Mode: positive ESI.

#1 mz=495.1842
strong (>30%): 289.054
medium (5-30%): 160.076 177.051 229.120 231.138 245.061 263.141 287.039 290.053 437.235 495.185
Ion C22H32NaO11+, likely [M+Na]+ of C22H32O11; structure open. Elutes at 217 s.
Peak assignments: 177.051 C8H10NaO3+ | 229.120 C13H18NaO2+ | 231.138 C15H19O2+ | 263.141 C17H20NaO+ | 289.054 C9H14NaO9+ | 495.185 C22H32NaO11+ (precursor)

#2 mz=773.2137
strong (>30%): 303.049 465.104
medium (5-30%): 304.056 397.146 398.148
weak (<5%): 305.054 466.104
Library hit: quercetin-3-O-glc-1-3-rham-1-6-glucoside; C33H40O21; [M+H]+; CC1OC(OCC2OC(Oc3c(-c4ccc(O)c(O)c4)oc4cc(O)cc(O)c4c3=O)C(O)C(O)C2O)C(O)C(OC2OC(CO)C(O)C(O)C2O)C1O. Regioisomers cannot be ruled out by MS2. Belongs to Phenylpropanoids and polyketides > Flavonoids. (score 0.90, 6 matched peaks). Elutes at 189 s.
Peak assignments: 303.049 C15H11O7+ | 465.104 C21H21O12+

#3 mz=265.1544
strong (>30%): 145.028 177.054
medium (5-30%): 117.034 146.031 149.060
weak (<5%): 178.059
[M+H]+, C14H20N2O3, COc1cc(C=CC(=O)NCCCCN)ccc1O, Feruloylputrescine [level 2]. (Phenylpropanoids and polyketides / Cinnamic acids and derivatives). Elutes at 119 s.
Peak assignments: 117.034 C8H5O+ | 145.028 C9H5O2+ | 149.060 C9H9O2+ (*C=Cc1ccc(O)c(OC)c1) | 177.054 C10H9O3+ feruloyl acylium

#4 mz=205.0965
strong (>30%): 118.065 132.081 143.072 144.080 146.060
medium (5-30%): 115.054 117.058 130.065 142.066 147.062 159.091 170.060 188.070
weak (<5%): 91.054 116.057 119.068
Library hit: Tryptophan; C11H12N2O2; [M+H]+; NC(Cc1c[nH]c2ccccc12)C(=O)O. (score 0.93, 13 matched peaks). Elutes at 51 s.
Peak assignments: 91.054 C7H7+ | 115.054 C9H7+ (C2H6N2O2 lost) | 117.058 C8H7N+• | 118.065 C8H8N+ (*c1c[nH]c2ccccc12) | 130.065 C9H8N+ indolylmethyl (quinolinium) | 132.081 C9H10N+ (*Cc1c[nH]c2ccccc12) | 143.072 C10H9N+• | 144.080 C10H10N+ (CH3NO2 lost) | 146.060 C9H8NO+ (C2H5NO lost) | 159.091 C10H11N2+ tryptophan immonium | 170.060 C11H8NO+ (H2O + NH3 lost) | 188.070 C11H10NO2+ (NH3 lost)

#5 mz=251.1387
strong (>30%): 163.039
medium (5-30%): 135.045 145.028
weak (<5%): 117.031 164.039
The ion is C13H19N2O3+. Another ion of the same compound would help confirm this. Elutes at 41 s.
Peak assignments: 163.039 C9H7O3+ (C4H12N2 lost)

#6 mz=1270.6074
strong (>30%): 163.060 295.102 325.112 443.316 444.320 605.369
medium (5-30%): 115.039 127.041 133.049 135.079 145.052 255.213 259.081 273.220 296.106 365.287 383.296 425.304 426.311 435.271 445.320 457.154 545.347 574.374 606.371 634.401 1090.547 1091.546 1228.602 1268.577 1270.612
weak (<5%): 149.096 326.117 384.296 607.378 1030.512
The ion is C58H96NO29+. Elutes at 229 s.
Chance of each structure for C58H95NO29 [M+H]+: Esculeoside A, CC(=O)OC1CC(COC2OC(CO)C(O)C(O)C2O)CNC12OC1CC3C4CCC5CC(OC6OC(CO)C(OC7OC(CO)C(O)C(OC8OCC(O)C(O)C8O)C7OC7OC(CO)C(O)C(O)C7O)C(O)C6O)CCC5(C)C4CCC3(C)C1C2C (0.30) | CC(=O)OC1C(OC2OC(CO)C(O)C(O)C2O)C(C)CNC12OC1CC3C4CCC5CC(OC6OC(CO)C(OC7OC(CO)C(O)C(OC8OCC(O)C(O)C8O)C7OC7OC(CO)C(O)C(O)C7O)C(O)C6O)CCC5(C)C4CCC3(C)C1C2C (0.04) | none of these (0.66)
Peak assignments: 115.039 C5H7O3+ | 133.049 C5H9O4+ | 135.079 C9H11O+ | 149.096 C10H13O+ | 163.060 C6H11O5+ | 259.081 C11H15O7+ | 273.220 C19H29O+ | 295.102 C11H19O9+ | 325.112 C12H21O10+ | 383.296 C26H39O2+ | 425.304 C28H41O3+ | 443.316 C28H43O4+ | 457.154 C17H29O14+ | 1228.602 C57H96O28+• | 1270.612 C58H96NO29+ (precursor)

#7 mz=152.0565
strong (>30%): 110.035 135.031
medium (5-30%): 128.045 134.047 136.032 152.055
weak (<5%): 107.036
guanine, C5H5N5O, [M+H]+, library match (level 2). SMILES Nc1nc(=O)c2[nH]cnc2[nH]1. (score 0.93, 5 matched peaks). Elutes at 21 s.
Peak assignments: 110.035 C4H4N3O+ (CH2N2 lost) | 134.047 C5H4N5+ (H2O lost) | 135.031 C5H3N4O+ (NH3 lost) | 152.055 C5H6N5O+ (precursor)

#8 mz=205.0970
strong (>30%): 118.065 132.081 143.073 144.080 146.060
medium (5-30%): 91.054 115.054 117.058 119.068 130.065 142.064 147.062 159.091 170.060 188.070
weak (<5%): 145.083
Putatively Tryptophan (C11H12N2O2, [M+H]+): NC(Cc1c[nH]c2ccccc12)C(=O)O. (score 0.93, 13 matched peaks). Elutes at 52 s.
Peak assignments: 91.054 C7H7+ | 115.054 C9H7+ (C2H6N2O2 lost) | 117.058 C8H7N+• | 118.065 C8H8N+ (*c1c[nH]c2ccccc12) | 130.065 C9H8N+ indolylmethyl (quinolinium) | 132.081 C9H10N+ (*Cc1c[nH]c2ccccc12) | 142.064 C10H8N+ (CH5NO2 lost) | 143.073 C10H9N+• | 146.060 C9H8NO+ (C2H5NO lost) | 159.091 C10H11N2+ tryptophan immonium | 170.060 C11H8NO+ (H2O + NH3 lost) | 188.070 C11H10NO2+ (NH3 lost)

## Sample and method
Source given for the study: food metagenome
Acquired on: maXis
Material: tomato
Method: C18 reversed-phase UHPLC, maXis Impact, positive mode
Time: Day 6
Extract: ethanol
Study: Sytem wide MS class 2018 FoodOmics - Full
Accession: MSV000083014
